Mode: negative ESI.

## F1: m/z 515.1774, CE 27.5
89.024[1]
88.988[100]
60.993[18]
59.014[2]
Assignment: Composition C23H31O13-; not identified further.
Fragment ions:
  60.993 CHO3-
  88.988 C2HO4-

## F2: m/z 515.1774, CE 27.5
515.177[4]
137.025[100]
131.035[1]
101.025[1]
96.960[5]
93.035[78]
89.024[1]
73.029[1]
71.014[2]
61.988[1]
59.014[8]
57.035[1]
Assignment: Composition C23H31O13-; not identified further.
Fragment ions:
  59.014 C2H3O2-
  93.035 C6H5O-
  137.025 C7H5O3-
  515.177 C23H31O13- (precursor)

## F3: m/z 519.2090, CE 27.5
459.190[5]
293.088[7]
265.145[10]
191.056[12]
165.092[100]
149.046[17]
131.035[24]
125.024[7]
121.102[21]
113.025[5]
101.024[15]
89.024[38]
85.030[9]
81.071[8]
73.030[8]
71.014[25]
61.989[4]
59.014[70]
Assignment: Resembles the [M+HCOO]- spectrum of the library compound (CC(CCc1ccc(O)cc1)OC1OC(COC2OCC(O)(CO)C2O)C(O)C(O)C1O, m/z 505.1927); the precursor differs by +CH2. Likely C22H34O11, observed as [M+HCOO]-. Treat the relationship as a lead only.
Fragment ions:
  59.014 C2H3O2-
  71.014 C3H3O2-
  73.030 C3H5O2-
  85.030 C4H5O2-
  89.024 C3H5O3-
  101.024 C4H5O3-
  113.025 C5H5O3-
  125.024 C6H5O3-
  131.035 C5H7O4-
  165.092 C10H13O2-

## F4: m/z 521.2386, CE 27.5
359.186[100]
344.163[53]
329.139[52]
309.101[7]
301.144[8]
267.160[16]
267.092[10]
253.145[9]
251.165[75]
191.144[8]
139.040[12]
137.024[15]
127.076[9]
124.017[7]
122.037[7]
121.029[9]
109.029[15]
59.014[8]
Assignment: Ion C27H37O10-, likely [M-H]- of C27H38O10; structure open.
Fragment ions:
  59.014 C2H3O2-
  109.029 C6H5O2-
  121.029 C7H5O2-
  127.076 C7H11O2-
  137.024 C7H5O3-
  139.040 C7H7O3-
  191.144 C13H19O-
  251.165 C15H23O3-
  253.145 C14H21O4-
  267.160 C15H23O4-
  301.144 C18H21O4-
  329.139 C19H21O5-
  344.163 C20H24O5-•
  359.186 C21H27O5-

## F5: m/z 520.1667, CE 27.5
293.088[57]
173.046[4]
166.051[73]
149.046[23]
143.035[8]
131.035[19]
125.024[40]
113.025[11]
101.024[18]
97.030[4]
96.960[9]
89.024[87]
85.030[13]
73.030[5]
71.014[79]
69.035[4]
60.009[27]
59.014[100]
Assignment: Level 3: related to the [M+HCOO]- ion of Thalictricoside, O=[N+]([O-])CCc1ccc(OC2OC(COC3OCC(O)C(O)C3O)C(O)C(O)C2O)cc1, with +CH2 (+14.0157 Da). Formula C20H29NO12, [M+HCOO]-. Most simply one more CH2 (methylated form or homolog), position undetermined. The link is tentative.
Fragment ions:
  59.014 C2H3O2-
  60.009 CH2NO2-
  69.035 C4H5O-
  71.014 C3H3O2-
  73.030 C3H5O2-
  85.030 C4H5O2-
  89.024 C3H5O3-
  97.030 C5H5O2-
  101.024 C4H5O3-
  113.025 C5H5O3-
  125.024 C6H5O3-
  131.035 C5H7O4-
  143.035 C6H7O4-
  149.046 C5H9O5-
  166.051 C8H8NO3-
  293.088 C11H17O9-

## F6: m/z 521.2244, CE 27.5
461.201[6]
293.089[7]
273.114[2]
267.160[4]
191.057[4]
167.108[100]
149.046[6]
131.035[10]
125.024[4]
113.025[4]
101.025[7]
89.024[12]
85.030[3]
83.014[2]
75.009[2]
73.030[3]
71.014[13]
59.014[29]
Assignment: Composition C23H37O13-; not identified further.
Fragment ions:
  59.014 C2H3O2-
  71.014 C3H3O2-
  89.024 C3H5O3-
  101.025 C4H5O3-
  125.024 C6H5O3-
  131.035 C5H7O4-
  149.046 C5H9O5-
  167.108 C10H15O2-
  267.160 C15H23O4-
  293.089 C11H17O9-

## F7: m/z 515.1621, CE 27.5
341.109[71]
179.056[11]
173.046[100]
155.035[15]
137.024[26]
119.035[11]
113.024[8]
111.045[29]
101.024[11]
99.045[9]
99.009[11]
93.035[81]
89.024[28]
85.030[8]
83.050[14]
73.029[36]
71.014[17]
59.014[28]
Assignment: Composition C19H31O16-; not identified further.
Fragment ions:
  59.014 C2H3O2-
  71.014 C3H3O2-
  73.029 C3H5O2-
  83.050 C5H7O-
  85.030 C4H5O2-
  89.024 C3H5O3-
  93.035 C6H5O-
  99.009 C4H3O3-
  99.045 C5H7O2-
  101.024 C4H5O3-
  111.045 C6H7O2-
  113.024 C5H5O3-
  119.035 C4H7O4-
  137.024 C7H5O3-
  155.035 C7H7O4-
  173.046 C7H9O5-
  179.056 C6H11O6-
  341.109 C12H21O11-

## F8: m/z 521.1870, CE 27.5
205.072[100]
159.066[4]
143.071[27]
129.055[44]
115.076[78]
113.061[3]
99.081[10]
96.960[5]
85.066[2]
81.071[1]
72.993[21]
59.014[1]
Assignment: Composition C22H33O14-; not identified further.
Fragment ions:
  72.993 C2HO3-
  99.081 C6H11O-
  115.076 C6H11O2-
  129.055 C6H9O3-
  143.071 C7H11O3-
  205.072 C8H13O6-

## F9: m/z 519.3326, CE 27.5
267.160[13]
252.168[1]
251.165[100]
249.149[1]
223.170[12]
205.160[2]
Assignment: Best ion formula, uncertain: C30H47O7-.
Fragment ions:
  223.170 C14H23O2-
  251.165 C15H23O3-
  267.160 C15H23O4-

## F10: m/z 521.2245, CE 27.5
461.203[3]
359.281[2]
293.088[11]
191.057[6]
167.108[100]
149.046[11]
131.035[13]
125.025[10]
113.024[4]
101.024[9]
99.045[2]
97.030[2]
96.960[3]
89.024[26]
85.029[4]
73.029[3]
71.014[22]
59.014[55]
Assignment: Composition C23H37O13-; not identified further.
Fragment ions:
  59.014 C2H3O2-
  71.014 C3H3O2-
  85.029 C4H5O2-
  89.024 C3H5O3-
  101.024 C4H5O3-
  125.025 C6H5O3-
  131.035 C5H7O4-
  149.046 C5H9O5-
  167.108 C10H15O2-
  191.057 C7H11O6-
  293.088 C11H17O9-

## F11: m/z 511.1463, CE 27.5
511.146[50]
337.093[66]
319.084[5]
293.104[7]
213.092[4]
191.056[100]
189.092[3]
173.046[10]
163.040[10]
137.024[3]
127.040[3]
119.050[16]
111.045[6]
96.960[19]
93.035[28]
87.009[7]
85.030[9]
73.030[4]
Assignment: Ion C23H27O13-, likely [M-H]- of C23H28O13; structure open.
Fragment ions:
  73.030 C3H5O2-
  85.030 C4H5O2-
  87.009 C3H3O3-
  93.035 C6H5O-
  111.045 C6H7O2-
  119.050 C8H7O-
  163.040 C9H7O3-
  173.046 C7H9O5-
  191.056 C7H11O6-
  293.104 C15H17O6-
  319.084 C16H15O7-
  337.093 C16H17O8-
  511.146 C23H27O13- (precursor)

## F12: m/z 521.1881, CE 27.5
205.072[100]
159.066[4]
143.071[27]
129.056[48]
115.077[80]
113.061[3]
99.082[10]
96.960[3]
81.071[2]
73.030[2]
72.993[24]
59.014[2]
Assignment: Composition C22H33O14-; not identified further.
Fragment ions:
  72.993 C2HO3-
  99.082 C6H11O-
  115.077 C6H11O2-
  129.056 C6H9O3-
  143.071 C7H11O3-
  205.072 C8H13O6-

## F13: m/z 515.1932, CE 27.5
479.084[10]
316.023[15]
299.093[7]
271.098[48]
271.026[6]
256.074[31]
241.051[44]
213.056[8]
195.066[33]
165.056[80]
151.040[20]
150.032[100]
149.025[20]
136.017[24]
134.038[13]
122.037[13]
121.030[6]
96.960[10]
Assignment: Ion C27H31O10-, likely [M-H]- of C27H32O10; structure open.
Fragment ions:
  121.030 C7H5O2-
  122.037 C7H6O2-•
  134.038 C8H6O2-•
  136.017 C7H4O3-•
  149.025 C8H5O3-
  150.032 C8H6O3-•
  151.040 C8H7O3-
  165.056 C9H9O3-
  195.066 C10H11O4-
  213.056 C13H9O3-
  241.051 C14H9O4-
  256.074 C15H12O4-•
  271.098 C16H15O4-
  299.093 C17H15O5-
  316.023 C15H8O8-•
Chance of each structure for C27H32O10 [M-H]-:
  COc1cc(C(O)C(CO)Oc2ccc(C(O)C(CO)c3ccc(O)c(OC)c3)cc2OC)ccc1O 0.43
  COc1cc(C(O)C(CO)Oc2ccc(C(O)C(CO)Oc3ccccc3OC)cc2OC)ccc1O 0.04
  none of these 0.53

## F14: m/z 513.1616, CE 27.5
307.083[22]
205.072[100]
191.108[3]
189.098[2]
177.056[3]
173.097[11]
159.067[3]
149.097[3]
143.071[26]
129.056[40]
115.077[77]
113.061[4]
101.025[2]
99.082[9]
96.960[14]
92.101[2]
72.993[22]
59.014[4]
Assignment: Best ion formula, uncertain: C23H29O13-.
Fragment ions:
  72.993 C2HO3-
  99.082 C6H11O-
  115.077 C6H11O2-
  129.056 C6H9O3-
  143.071 C7H11O3-
  173.097 C12H13O-
  205.072 C8H13O6-
  307.083 C15H15O7-

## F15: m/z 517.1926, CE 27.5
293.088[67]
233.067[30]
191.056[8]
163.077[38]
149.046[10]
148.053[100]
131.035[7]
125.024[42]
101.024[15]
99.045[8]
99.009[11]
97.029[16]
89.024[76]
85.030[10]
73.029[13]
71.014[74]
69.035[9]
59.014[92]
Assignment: Ion C23H33O13-, likely [M+HCOO]- of C22H32O11; structure open.
Fragment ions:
  59.014 C2H3O2-
  69.035 C4H5O-
  71.014 C3H3O2-
  73.029 C3H5O2-
  85.030 C4H5O2-
  89.024 C3H5O3-
  97.029 C5H5O2-
  99.009 C4H3O3-
  99.045 C5H7O2-
  101.024 C4H5O3-
  125.024 C6H5O3-
  131.035 C5H7O4-
  148.053 C9H8O2-•
  149.046 C5H9O5-
  163.077 C10H11O2-
  191.056 C7H11O6-
  233.067 C9H13O7-
  293.088 C11H17O9-

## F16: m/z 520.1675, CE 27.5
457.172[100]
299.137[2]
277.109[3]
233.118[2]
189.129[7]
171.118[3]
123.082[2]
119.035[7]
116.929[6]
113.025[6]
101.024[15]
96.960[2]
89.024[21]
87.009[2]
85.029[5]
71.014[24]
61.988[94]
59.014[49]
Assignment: The ion is best explained as C21H30NO14-.
Fragment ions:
  59.014 C2H3O2-
  71.014 C3H3O2-
  85.029 C4H5O2-
  89.024 C3H5O3-
  101.024 C4H5O3-
  113.025 C5H5O3-
  119.035 C4H7O4-
  189.129 C13H17O-

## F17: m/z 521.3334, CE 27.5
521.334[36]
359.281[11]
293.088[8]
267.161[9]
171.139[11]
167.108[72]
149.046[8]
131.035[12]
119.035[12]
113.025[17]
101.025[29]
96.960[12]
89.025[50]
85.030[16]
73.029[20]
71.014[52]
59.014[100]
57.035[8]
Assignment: Ion C26H49O10-, likely [M-H]- of C26H50O10; structure open.
Fragment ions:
  57.035 C3H5O-
  59.014 C2H3O2-
  71.014 C3H3O2-
  73.029 C3H5O2-
  85.030 C4H5O2-
  89.025 C3H5O3-
  101.025 C4H5O3-
  113.025 C5H5O3-
  119.035 C4H7O4-
  131.035 C5H7O4-
  149.046 C5H9O5-
  167.108 C10H15O2-
  171.139 C10H19O2-
  267.161 C15H23O4-
  293.088 C11H17O9-
  359.281 C20H39O5-
  521.334 C26H49O10- (precursor)

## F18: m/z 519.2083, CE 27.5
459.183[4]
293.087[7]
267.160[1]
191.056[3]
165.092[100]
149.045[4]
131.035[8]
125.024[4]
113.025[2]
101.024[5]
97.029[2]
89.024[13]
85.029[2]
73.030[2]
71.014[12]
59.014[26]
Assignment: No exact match. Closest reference: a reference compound, CC(CCc1ccc(O)cc1)OC1OC(COC2OCC(O)(CO)C2O)C(O)C(O)C1O ([M+HCOO]- 505.1927), shifted by +14.0157 (+CH2). So [M+HCOO]- of C22H34O11. Most simply one more CH2 (methylated form or homolog), position undetermined. The formula is firmer than the structure.
Fragment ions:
  59.014 C2H3O2-
  71.014 C3H3O2-
  73.030 C3H5O2-
  85.029 C4H5O2-
  89.024 C3H5O3-
  97.029 C5H5O2-
  101.024 C4H5O3-
  113.025 C5H5O3-
  125.024 C6H5O3-
  131.035 C5H7O4-
  165.092 C10H13O2-

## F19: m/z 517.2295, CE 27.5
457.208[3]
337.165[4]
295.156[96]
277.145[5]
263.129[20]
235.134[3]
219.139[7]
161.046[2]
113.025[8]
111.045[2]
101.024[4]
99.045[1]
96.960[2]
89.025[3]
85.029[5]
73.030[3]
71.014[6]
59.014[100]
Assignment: Composition C24H37O12-; not identified further.
Fragment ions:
  59.014 C2H3O2-
  71.014 C3H3O2-
  85.029 C4H5O2-
  101.024 C4H5O3-
  113.025 C5H5O3-
  219.139 C14H19O2-
  263.129 C15H19O4-
  277.145 C16H21O4-
  295.156 C16H23O5-

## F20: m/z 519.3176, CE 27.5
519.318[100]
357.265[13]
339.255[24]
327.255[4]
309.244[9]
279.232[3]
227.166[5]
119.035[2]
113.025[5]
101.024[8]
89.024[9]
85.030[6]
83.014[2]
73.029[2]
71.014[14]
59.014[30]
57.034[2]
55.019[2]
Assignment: Composition C26H47O10-; not identified further.
Fragment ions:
  55.019 C3H3O-
  57.034 C3H5O-
  59.014 C2H3O2-
  71.014 C3H3O2-
  73.029 C3H5O2-
  83.014 C4H3O2-
  85.030 C4H5O2-
  89.024 C3H5O3-
  101.024 C4H5O3-
  113.025 C5H5O3-
  119.035 C4H7O4-
  227.166 C13H23O3-
  279.232 C18H31O2-
  309.244 C19H33O3-
  327.255 C19H35O4-
  339.255 C20H35O4-
  357.265 C20H37O5-
  519.318 C26H47O10- (precursor)

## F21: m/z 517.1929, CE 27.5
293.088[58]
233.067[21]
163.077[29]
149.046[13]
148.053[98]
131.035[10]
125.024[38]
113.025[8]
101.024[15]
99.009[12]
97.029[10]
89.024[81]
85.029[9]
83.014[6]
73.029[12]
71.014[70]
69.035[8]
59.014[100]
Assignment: Ion C23H33O13-, likely [M+HCOO]- of C22H32O11; structure open.
Fragment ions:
  59.014 C2H3O2-
  69.035 C4H5O-
  71.014 C3H3O2-
  73.029 C3H5O2-
  83.014 C4H3O2-
  85.029 C4H5O2-
  89.024 C3H5O3-
  97.029 C5H5O2-
  99.009 C4H3O3-
  101.024 C4H5O3-
  113.025 C5H5O3-
  125.024 C6H5O3-
  131.035 C5H7O4-
  148.053 C9H8O2-•
  149.046 C5H9O5-
  163.077 C10H11O2-
  233.067 C9H13O7-
  293.088 C11H17O9-

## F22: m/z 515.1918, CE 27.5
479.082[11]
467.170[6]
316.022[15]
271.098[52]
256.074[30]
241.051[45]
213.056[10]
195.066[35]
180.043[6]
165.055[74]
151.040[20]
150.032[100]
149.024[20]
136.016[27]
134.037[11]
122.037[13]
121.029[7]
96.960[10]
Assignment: Ion C27H31O10-, likely [M-H]- of C27H32O10; structure open.
Fragment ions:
  121.029 C7H5O2-
  122.037 C7H6O2-•
  134.037 C8H6O2-•
  136.016 C7H4O3-•
  149.024 C8H5O3-
  150.032 C8H6O3-•
  151.040 C8H7O3-
  165.055 C9H9O3-
  195.066 C10H11O4-
  213.056 C13H9O3-
  241.051 C14H9O4-
  256.074 C15H12O4-•
  271.098 C16H15O4-
  316.022 C15H8O8-•
Chance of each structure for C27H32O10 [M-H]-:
  COc1cc(C(O)C(CO)Oc2ccc(C(O)C(CO)c3ccc(O)c(OC)c3)cc2OC)ccc1O 0.43
  COc1cc(C(O)C(CO)Oc2ccc(C(O)C(CO)Oc3ccccc3OC)cc2OC)ccc1O 0.04
  none of these 0.53

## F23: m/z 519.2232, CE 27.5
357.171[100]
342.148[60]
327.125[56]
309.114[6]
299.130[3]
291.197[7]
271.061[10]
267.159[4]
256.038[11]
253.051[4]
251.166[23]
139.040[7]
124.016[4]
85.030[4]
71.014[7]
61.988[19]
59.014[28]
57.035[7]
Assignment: Composition C27H35O10-; not identified further.
Fragment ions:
  57.035 C3H5O-
  59.014 C2H3O2-
  71.014 C3H3O2-
  139.040 C7H7O3-
  251.166 C15H23O3-
  256.038 C14H8O5-•
  271.061 C15H11O5-
  291.197 C18H27O3-
  309.114 C19H17O4-
  327.125 C19H19O5-
  342.148 C20H22O5-•
  357.171 C21H25O5-

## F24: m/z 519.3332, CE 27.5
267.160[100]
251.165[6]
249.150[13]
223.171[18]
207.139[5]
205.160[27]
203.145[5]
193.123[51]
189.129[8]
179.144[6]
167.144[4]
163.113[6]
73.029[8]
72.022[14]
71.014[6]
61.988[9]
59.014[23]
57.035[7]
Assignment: Best ion formula, uncertain: C30H47O7-.
Fragment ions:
  57.035 C3H5O-
  59.014 C2H3O2-
  71.014 C3H3O2-
  73.029 C3H5O2-
  163.113 C11H15O-
  179.144 C12H19O-
  189.129 C13H17O-
  193.123 C12H17O2-
  203.145 C14H19O-
  205.160 C14H21O-
  207.139 C13H19O2-
  223.171 C14H23O2-
  249.150 C15H21O3-
  251.165 C15H23O3-
  267.160 C15H23O4-

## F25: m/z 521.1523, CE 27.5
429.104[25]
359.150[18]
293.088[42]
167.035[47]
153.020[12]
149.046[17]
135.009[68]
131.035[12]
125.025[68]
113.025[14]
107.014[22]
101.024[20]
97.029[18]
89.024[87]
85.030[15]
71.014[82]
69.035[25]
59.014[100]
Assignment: Ion C21H29O15-, likely [M+CH3COO]- of C19H26O13; structure open.
Fragment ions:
  59.014 C2H3O2-
  69.035 C4H5O-
  71.014 C3H3O2-
  85.030 C4H5O2-
  89.024 C3H5O3-
  97.029 C5H5O2-
  101.024 C4H5O3-
  113.025 C5H5O3-
  125.025 C6H5O3-
  131.035 C5H7O4-
  149.046 C5H9O5-
  153.020 C7H5O4-
  167.035 C8H7O4-
  293.088 C11H17O9-
  429.104 C18H21O12- loss of C3H8O3
Chance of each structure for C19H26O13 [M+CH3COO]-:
  COC(=O)c1cc(OC2OC(COC3OCC(O)C(O)C3O)C(O)C(O)C2O)ccc1O (in silico) 0.13
  Saccharumoside C, COC(=O)c1cc(OC2OC(COC3OCC(O)(CO)C3O)C(O)C(O)C2O)ccc1O 0.03
  none of these 0.84

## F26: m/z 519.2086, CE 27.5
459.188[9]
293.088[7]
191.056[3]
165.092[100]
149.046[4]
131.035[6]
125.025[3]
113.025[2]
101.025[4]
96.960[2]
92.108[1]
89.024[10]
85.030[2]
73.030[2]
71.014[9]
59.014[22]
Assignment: Composition C23H35O13-; not identified further.
Fragment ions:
  59.014 C2H3O2-
  71.014 C3H3O2-
  89.024 C3H5O3-
  101.025 C4H5O3-
  131.035 C5H7O4-
  149.046 C5H9O5-
  165.092 C10H13O2-
  293.088 C11H17O9-
  459.188 C21H31O11- loss of C2H4O2

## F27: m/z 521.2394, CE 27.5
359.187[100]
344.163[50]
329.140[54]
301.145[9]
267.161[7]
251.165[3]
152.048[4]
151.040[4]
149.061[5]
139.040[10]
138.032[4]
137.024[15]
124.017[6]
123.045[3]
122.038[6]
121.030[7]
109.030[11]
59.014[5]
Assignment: Ion C27H37O10-, likely [M-H]- of C27H38O10; structure open.
Fragment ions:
  59.014 C2H3O2-
  109.030 C6H5O2-
  121.030 C7H5O2-
  137.024 C7H5O3-
  139.040 C7H7O3-
  149.061 C9H9O2-
  267.161 C15H23O4-
  301.145 C18H21O4-
  329.140 C19H21O5-
  344.163 C20H24O5-•
  359.187 C21H27O5-

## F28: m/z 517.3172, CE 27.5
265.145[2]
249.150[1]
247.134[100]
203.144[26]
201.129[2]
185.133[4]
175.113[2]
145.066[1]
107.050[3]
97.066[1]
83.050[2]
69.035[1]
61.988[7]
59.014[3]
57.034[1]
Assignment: Ion C30H45O7-, likely [M-H]- of C30H46O7; structure open.
Fragment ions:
  203.144 C14H19O-
  247.134 C15H19O3-

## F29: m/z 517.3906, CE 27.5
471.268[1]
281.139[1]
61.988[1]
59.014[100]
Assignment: Composition C32H53O5-; not identified further.
Fragment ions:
  59.014 C2H3O2-

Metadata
Study organism: Illicium henryi
Mass spectrometer: Q Exactive
Project: Reference metabolome of Illicium henryi, several tissues, redundant spectra removed
